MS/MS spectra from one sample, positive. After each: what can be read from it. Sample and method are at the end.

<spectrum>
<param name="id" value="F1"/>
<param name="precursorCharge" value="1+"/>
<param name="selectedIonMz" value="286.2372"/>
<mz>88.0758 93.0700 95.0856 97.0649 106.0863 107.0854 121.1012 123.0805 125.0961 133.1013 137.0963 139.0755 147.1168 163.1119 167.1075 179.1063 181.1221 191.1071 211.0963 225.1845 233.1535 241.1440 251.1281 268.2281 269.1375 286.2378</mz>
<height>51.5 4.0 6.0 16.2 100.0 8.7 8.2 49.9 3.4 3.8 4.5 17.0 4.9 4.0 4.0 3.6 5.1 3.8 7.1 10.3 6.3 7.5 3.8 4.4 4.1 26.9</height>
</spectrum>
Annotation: Ion formula C16H32NO3+; adduct and structure open. Confidence 0.94. Retention time: 405 s.
Peak formulas, by exact mass: 88.0758: C4H10NO+; 93.0700: C7H9+; 95.0856: C7H11+; 97.0649: C6H9O+; 106.0863: C4H12NO2+; 107.0854: C8H11+; 121.1012: C9H13+; 123.0805: C8H11O+; 137.0963: C9H13O+; 139.0755: C8H11O2+; 147.1168: C11H15+; 225.1845: C14H25O2+; 268.2281: C16H30NO2+; 286.2378: C16H32NO3+ precursor

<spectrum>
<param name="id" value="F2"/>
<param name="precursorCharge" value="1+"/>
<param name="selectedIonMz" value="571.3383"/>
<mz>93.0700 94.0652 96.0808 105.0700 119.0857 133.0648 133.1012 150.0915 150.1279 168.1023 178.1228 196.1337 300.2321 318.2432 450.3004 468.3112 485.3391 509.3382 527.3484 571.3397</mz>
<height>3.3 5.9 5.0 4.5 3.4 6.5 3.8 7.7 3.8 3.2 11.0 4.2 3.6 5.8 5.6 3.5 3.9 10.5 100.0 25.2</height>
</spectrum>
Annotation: Likely formula C32H46N2O7 ([M+H]+, ion C32H47N2O7+). Confidence 0.90. Retention time: 406 s.
Peak formulas, by exact mass: 94.0652: C6H8N+; 96.0808: C6H10N+; 105.0700: C8H9+; 133.0648: C9H9O+; 150.0915: C9H12NO+; 178.1228: C11H16NO+; 196.1337: C11H18NO2+; 318.2432: C20H32NO2+; 450.3004: C29H40NO3+; 509.3382: C31H45N2O4+; 527.3484: C31H47N2O5+; 571.3397: C32H47N2O7+ precursor

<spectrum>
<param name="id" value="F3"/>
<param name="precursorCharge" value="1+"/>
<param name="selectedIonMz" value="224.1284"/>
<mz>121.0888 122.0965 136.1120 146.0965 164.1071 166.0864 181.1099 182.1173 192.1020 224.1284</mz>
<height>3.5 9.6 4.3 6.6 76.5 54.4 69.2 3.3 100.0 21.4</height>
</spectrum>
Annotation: Ion formula C12H18NO3+; adduct and structure open. Confidence 1.00. Retention time: 408 s.
Peak formulas, by exact mass: 122.0965: C8H12N+; 136.1120: C9H14N+; 146.0965: C10H12N+; 164.1071: C10H14NO+; 166.0864: C9H12NO2+; 181.1099: C10H15NO2+•; 192.1020: C11H14NO2+; 224.1284: C12H18NO3+ precursor

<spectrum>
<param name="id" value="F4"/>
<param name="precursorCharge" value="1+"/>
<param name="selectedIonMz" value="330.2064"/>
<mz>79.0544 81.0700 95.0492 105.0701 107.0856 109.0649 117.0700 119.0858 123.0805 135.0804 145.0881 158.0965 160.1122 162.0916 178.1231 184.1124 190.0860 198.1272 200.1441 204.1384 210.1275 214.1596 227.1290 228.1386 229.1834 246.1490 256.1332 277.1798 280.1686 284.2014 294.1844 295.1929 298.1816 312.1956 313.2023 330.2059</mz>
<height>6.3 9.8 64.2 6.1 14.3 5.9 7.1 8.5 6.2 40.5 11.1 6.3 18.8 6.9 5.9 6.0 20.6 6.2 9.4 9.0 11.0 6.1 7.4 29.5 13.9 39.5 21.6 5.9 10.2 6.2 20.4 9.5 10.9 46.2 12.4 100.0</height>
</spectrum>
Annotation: Ion formula C20H28NO3+; adduct and structure open. Confidence 0.99. Retention time: 409 s.
Peak formulas, by exact mass: 79.0544: C6H7+; 81.0700: C6H9+; 95.0492: C6H7O+; 105.0701: C8H9+; 107.0856: C8H11+; 109.0649: C7H9O+; 117.0700: C9H9+; 119.0858: C9H11+; 123.0805: C8H11O+; 135.0804: C9H11O+; 145.0881: C10H11N+•; 158.0965: C11H12N+; 160.1122: C11H14N+; 162.0916: C10H12NO+; 178.1231: C11H16NO+; 184.1124: C13H14N+; 190.0860: C11H12NO2+; 198.1272: C14H16N+; 200.1441: C14H18N+; 204.1384: C13H18NO+; 210.1275: C15H16N+; 214.1596: C15H20N+; 228.1386: C15H18NO+; 229.1834: C16H23N+•; 246.1490: C15H20NO2+; 256.1332: C16H18NO2+; 277.1798: C17H25O3+; 284.2014: C19H26NO+; 295.1929: C20H25NO+•; 312.1956: C20H26NO2+; 330.2059: C20H28NO3+ precursor

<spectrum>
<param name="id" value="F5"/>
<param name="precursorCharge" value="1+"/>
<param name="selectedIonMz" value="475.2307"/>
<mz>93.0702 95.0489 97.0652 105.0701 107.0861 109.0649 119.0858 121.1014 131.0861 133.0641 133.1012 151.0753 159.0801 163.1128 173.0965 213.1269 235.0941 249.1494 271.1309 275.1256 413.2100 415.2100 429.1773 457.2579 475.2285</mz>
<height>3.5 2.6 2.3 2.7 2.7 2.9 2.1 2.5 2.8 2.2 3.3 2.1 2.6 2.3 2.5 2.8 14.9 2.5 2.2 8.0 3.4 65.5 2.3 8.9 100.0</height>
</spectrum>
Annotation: Likely formula C24H36O8 ([M+Na]+, ion C24H36NaO8+). Confidence 0.91. Retention time: 409 s.
Peak formulas, by exact mass: 93.0702: C7H9+; 105.0701: C8H9+; 107.0861: C8H11+; 109.0649: C7H9O+; 131.0861: C10H11+; 133.1012: C10H13+; 213.1269: C15H17O+; 235.0941: C11H16NaO4+; 275.1256: C14H20NaO4+; 415.2100: C22H32NaO6+; 475.2285: C24H36NaO8+ precursor

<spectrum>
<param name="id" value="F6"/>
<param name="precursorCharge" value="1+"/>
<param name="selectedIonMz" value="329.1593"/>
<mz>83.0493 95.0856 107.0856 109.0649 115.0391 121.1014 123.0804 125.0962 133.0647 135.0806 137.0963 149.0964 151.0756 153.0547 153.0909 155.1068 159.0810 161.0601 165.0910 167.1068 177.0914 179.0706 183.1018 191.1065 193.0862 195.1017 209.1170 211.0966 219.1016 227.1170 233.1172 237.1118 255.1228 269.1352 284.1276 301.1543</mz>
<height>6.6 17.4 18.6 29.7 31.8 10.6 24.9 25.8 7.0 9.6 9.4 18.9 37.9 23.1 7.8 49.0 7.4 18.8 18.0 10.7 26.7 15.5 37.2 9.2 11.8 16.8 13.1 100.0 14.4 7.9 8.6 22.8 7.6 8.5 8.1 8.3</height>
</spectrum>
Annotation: Likely formula C16H24O7 ([M+H]+, ion C16H25O7+). Confidence 0.87. Retention time: 413 s.
Peak formulas, by exact mass: 83.0493: C5H7O+; 95.0856: C7H11+; 107.0856: C8H11+; 109.0649: C7H9O+; 115.0391: C5H7O3+; 121.1014: C9H13+; 123.0804: C8H11O+; 125.0962: C8H13O+; 133.0647: C9H9O+; 135.0806: C9H11O+; 137.0963: C9H13O+; 149.0964: C10H13O+; 151.0756: C9H11O2+; 153.0547: C8H9O3+; 153.0909: C9H13O2+; 155.1068: C9H15O2+; 159.0810: C11H11O+; 161.0601: C10H9O2+; 165.0910: C10H13O2+; 167.1068: C10H15O2+; 177.0914: C11H13O2+; 179.0706: C10H11O3+; 183.1018: C10H15O3+; 191.1065: C12H15O2+; 193.0862: C11H13O3+; 195.1017: C11H15O3+; 209.1170: C12H17O3+; 211.0966: C11H15O4+; 219.1016: C13H15O3+; 233.1172: C14H17O3+; 237.1118: C13H17O4+; 255.1228: C13H19O5+

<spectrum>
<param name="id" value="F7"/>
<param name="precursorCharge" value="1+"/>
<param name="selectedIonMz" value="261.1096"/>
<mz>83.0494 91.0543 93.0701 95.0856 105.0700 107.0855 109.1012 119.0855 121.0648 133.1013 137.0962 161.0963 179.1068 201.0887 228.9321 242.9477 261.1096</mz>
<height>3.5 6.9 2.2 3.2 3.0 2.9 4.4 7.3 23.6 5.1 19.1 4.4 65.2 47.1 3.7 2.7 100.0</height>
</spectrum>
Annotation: Likely formula C13H18O4 ([M+Na]+, ion C13H18NaO4+). Confidence 0.93. Retention time: 417 s.
Peak formulas, by exact mass: 83.0494: C5H7O+; 91.0543: C7H7+; 95.0856: C7H11+; 105.0700: C8H9+; 107.0855: C8H11+; 109.1012: C8H13+; 119.0855: C9H11+; 121.0648: C8H9O+; 133.1013: C10H13+; 137.0962: C9H13O+; 161.0963: C11H13O+; 179.1068: C11H15O2+; 201.0887: C11H14NaO2+; 261.1096: C13H18NaO4+ precursor

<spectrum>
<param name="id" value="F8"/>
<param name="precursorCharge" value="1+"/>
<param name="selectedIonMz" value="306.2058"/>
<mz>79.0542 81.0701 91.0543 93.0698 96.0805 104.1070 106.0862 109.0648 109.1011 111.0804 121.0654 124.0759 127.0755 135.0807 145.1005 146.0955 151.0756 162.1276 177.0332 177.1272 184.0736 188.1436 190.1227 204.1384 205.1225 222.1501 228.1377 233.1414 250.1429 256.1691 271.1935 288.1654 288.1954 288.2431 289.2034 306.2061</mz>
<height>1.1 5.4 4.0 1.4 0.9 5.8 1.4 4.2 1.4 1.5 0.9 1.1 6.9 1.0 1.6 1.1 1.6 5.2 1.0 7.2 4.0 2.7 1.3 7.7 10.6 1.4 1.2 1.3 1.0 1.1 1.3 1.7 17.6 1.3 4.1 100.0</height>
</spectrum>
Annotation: Ion formula C18H28NO3+; adduct and structure open. Confidence 0.96. Retention time: 419 s.
Peak formulas, by exact mass: 79.0542: C6H7+; 81.0701: C6H9+; 91.0543: C7H7+; 93.0698: C7H9+; 96.0805: C6H10N+; 104.1070: C5H14NO+; 106.0862: C4H12NO2+; 109.0648: C7H9O+; 109.1011: C8H13+; 111.0804: C7H11O+; 121.0654: C8H9O+; 124.0759: C7H10NO+; 127.0755: C7H11O2+; 135.0807: C9H11O+; 145.1005: C11H13+; 151.0756: C9H11O2+; 162.1276: C11H16N+; 177.1272: C12H17O+; 188.1436: C13H18N+; 190.1227: C12H16NO+; 204.1384: C13H18NO+; 205.1225: C13H17O2+; 228.1377: C15H18NO+; 256.1691: C17H22NO+; 288.1954: C18H26NO2+; 289.2034: C18H27NO2+•; 306.2061: C18H28NO3+ precursor

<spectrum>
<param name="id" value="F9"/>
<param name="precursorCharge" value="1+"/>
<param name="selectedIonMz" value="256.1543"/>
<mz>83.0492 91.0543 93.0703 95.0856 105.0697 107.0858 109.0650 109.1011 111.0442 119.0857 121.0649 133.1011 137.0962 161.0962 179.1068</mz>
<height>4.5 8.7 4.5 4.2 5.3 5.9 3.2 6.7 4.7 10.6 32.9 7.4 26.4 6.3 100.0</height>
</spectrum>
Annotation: Ion formula C13H22NO4+; adduct and structure open. Confidence 1.00. Retention time: 419 s.
Peak formulas, by exact mass: 83.0492: C5H7O+; 91.0543: C7H7+; 93.0703: C7H9+; 95.0856: C7H11+; 105.0697: C8H9+; 107.0858: C8H11+; 109.1011: C8H13+; 111.0442: C6H7O2+; 119.0857: C9H11+; 121.0649: C8H9O+; 133.1011: C10H13+; 137.0962: C9H13O+; 161.0962: C11H13O+; 179.1068: C11H15O2+

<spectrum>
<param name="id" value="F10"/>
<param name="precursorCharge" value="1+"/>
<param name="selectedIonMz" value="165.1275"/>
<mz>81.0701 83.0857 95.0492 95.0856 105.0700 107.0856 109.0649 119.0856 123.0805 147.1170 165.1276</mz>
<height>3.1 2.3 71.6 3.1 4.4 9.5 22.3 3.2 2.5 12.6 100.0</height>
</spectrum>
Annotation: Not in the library, but it fragments like Cashmeran (CC1C(C)(C)C2=C(C(=O)CCC2)C1(C)C) offset by -42.0470 = -C3H6. So [M+H]+ of C11H16O. The formula is firmer than the structure. Retention time: 423 s.
Peak formulas, by exact mass: 81.0701: C6H9+; 95.0492: C6H7O+; 95.0856: C7H11+; 105.0700: C8H9+; 107.0856: C8H11+; 109.0649: C7H9O+; 119.0856: C9H11+; 123.0805: C8H11O+; 147.1170: C11H15+; 165.1276: C11H17O+ precursor

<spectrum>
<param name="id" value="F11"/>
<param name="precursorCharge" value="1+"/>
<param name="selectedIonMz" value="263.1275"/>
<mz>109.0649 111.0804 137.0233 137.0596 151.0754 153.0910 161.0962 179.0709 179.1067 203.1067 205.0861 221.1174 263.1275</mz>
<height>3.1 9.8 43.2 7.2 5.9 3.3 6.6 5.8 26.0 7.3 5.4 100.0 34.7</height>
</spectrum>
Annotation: Ion formula C15H19O4+; adduct and structure open. Confidence 1.00. Retention time: 426 s.
Peak formulas, by exact mass: 111.0804: C7H11O+; 137.0233: C7H5O3+; 137.0596: C8H9O2+; 151.0754: C9H11O2+; 161.0962: C11H13O+; 179.0709: C10H11O3+; 179.1067: C11H15O2+; 203.1067: C13H15O2+; 205.0861: C12H13O3+; 221.1174: C13H17O3+; 263.1275: C15H19O4+ precursor

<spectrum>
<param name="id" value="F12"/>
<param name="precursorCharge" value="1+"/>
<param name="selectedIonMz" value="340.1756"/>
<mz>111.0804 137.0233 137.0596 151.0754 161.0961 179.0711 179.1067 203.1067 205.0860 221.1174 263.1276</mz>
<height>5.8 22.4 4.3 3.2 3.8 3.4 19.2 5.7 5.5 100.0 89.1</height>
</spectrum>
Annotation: Likely formula C17H22O6 ([M+NH4]+, ion C17H26NO6+). Confidence 0.99. Retention time: 426 s.
Peak formulas, by exact mass: 111.0804: C7H11O+; 137.0233: C7H5O3+; 137.0596: C8H9O2+; 179.1067: C11H15O2+; 203.1067: C13H15O2+; 205.0860: C12H13O3+; 221.1174: C13H17O3+; 263.1276: C15H19O4+

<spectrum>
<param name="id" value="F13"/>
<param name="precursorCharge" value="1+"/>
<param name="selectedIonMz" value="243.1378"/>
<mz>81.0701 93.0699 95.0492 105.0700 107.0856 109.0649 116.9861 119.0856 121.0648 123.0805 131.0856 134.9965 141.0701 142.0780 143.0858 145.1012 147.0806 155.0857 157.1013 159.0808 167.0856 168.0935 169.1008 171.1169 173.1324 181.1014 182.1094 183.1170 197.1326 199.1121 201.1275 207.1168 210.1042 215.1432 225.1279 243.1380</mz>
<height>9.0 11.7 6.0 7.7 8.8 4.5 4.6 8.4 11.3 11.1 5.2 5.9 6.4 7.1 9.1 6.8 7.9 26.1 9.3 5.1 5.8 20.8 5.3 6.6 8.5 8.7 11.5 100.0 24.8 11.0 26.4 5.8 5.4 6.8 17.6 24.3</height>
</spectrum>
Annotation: Ion formula C16H19O2+; adduct and structure open. Confidence 1.00. Retention time: 427 s.
Peak formulas, by exact mass: 81.0701: C6H9+; 93.0699: C7H9+; 95.0492: C6H7O+; 105.0700: C8H9+; 107.0856: C8H11+; 109.0649: C7H9O+; 119.0856: C9H11+; 121.0648: C8H9O+; 123.0805: C8H11O+; 131.0856: C10H11+; 141.0701: C11H9+; 143.0858: C11H11+; 145.1012: C11H13+; 147.0806: C10H11O+; 155.0857: C12H11+; 157.1013: C12H13+; 159.0808: C11H11O+; 167.0856: C13H11+; 168.0935: C13H12+•; 169.1008: C13H13+; 171.1169: C13H15+; 173.1324: C13H17+; 181.1014: C14H13+; 182.1094: C14H14+•; 183.1170: C14H15+; 197.1326: C15H17+; 199.1121: C14H15O+; 201.1275: C14H17O+; 207.1168: C16H15+; 215.1432: C15H19O+; 225.1279: C16H17O+; 243.1380: C16H19O2+ precursor

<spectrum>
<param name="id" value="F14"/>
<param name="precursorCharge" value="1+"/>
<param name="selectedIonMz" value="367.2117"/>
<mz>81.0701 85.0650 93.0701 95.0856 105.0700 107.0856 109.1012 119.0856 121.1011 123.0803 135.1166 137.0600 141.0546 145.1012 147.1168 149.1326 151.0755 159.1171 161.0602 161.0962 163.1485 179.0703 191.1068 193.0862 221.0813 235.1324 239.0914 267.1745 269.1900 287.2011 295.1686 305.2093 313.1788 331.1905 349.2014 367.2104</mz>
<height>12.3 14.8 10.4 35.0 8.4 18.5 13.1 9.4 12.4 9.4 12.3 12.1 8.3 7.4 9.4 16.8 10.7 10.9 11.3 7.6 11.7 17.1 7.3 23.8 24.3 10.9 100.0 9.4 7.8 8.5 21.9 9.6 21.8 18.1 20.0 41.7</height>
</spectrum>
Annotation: Best ion formula, uncertain: C20H31O6+. Confidence 0.82. Retention time: 430 s.
Peak formulas, by exact mass: 81.0701: C6H9+; 85.0650: C5H9O+; 93.0701: C7H9+; 95.0856: C7H11+; 105.0700: C8H9+; 107.0856: C8H11+; 109.1012: C8H13+; 119.0856: C9H11+; 121.1011: C9H13+; 123.0803: C8H11O+; 135.1166: C10H15+; 137.0600: C8H9O2+; 141.0546: C7H9O3+; 145.1012: C11H13+; 147.1168: C11H15+; 149.1326: C11H17+; 151.0755: C9H11O2+; 159.1171: C12H15+; 161.0602: C10H9O2+; 161.0962: C11H13O+; 163.1485: C12H19+; 179.0703: C10H11O3+; 191.1068: C12H15O2+; 193.0862: C11H13O3+; 221.0813: C12H13O4+; 235.1324: C14H19O3+; 239.0914: C12H15O5+; 267.1745: C19H23O+; 269.1900: C19H25O+; 287.2011: C19H27O2+; 295.1686: C20H23O2+; 331.1905: C20H27O4+; 349.2014: C20H29O5+; 367.2104: C20H31O6+ precursor

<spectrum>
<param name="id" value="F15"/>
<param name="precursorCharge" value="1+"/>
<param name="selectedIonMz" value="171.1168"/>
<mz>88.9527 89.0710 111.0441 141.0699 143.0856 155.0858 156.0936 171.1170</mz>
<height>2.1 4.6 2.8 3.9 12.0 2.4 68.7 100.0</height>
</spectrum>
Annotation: Ion formula C13H15+; adduct and structure open. Confidence 0.99. Retention time: 432 s.
Peak formulas, by exact mass: 141.0699: C11H9+; 143.0856: C11H11+; 156.0936: C12H12+•; 171.1170: C13H15+ precursor

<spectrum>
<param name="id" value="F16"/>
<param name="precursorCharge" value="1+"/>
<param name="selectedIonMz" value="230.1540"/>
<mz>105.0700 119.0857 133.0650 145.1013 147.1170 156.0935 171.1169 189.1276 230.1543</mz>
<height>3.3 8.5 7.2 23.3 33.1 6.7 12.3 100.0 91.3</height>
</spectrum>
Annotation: Ion formula C15H20NO+; adduct and structure open. Confidence 0.98. Retention time: 433 s.
Peak formulas, by exact mass: 119.0857: C9H11+; 133.0650: C9H9O+; 145.1013: C11H13+; 147.1170: C11H15+; 171.1169: C13H15+; 189.1276: C13H17O+; 230.1543: C15H20NO+ precursor

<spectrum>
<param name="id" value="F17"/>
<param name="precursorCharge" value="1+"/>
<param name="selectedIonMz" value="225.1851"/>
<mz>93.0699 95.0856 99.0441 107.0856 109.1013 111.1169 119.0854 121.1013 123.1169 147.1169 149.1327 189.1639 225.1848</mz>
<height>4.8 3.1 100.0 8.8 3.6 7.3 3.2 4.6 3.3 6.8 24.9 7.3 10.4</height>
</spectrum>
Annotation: Ion formula C14H25O2+; adduct and structure open. Confidence 1.00. Retention time: 434 s.
Peak formulas, by exact mass: 93.0699: C7H9+; 99.0441: C5H7O2+; 107.0856: C8H11+; 111.1169: C8H15+; 121.1013: C9H13+; 147.1169: C11H15+; 149.1327: C11H17+; 189.1639: C14H21+; 225.1848: C14H25O2+ precursor

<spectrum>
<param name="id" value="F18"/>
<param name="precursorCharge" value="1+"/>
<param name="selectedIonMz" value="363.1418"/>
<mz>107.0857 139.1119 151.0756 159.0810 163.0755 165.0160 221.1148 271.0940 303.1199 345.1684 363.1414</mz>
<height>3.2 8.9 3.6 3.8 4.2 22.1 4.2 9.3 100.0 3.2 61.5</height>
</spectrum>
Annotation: Likely formula C17H24O7 ([M+Na]+, ion C17H24NaO7+). Confidence 0.98. Retention time: 435 s.
Peak formulas, by exact mass: 139.1119: C9H15O+; 163.0755: C10H11O2+; 165.0160: C6H6NaO4+; 221.1148: C11H18NaO3+; 271.0940: C14H16NaO4+; 303.1199: C15H20NaO5+; 363.1414: C17H24NaO7+ precursor

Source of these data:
Organism: Pseudo-nitzschia hasleana
Acquired on: Q-Exactive
Sample: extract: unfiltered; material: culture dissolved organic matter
Title: Pseudonitzschia Metabolomes
Accession: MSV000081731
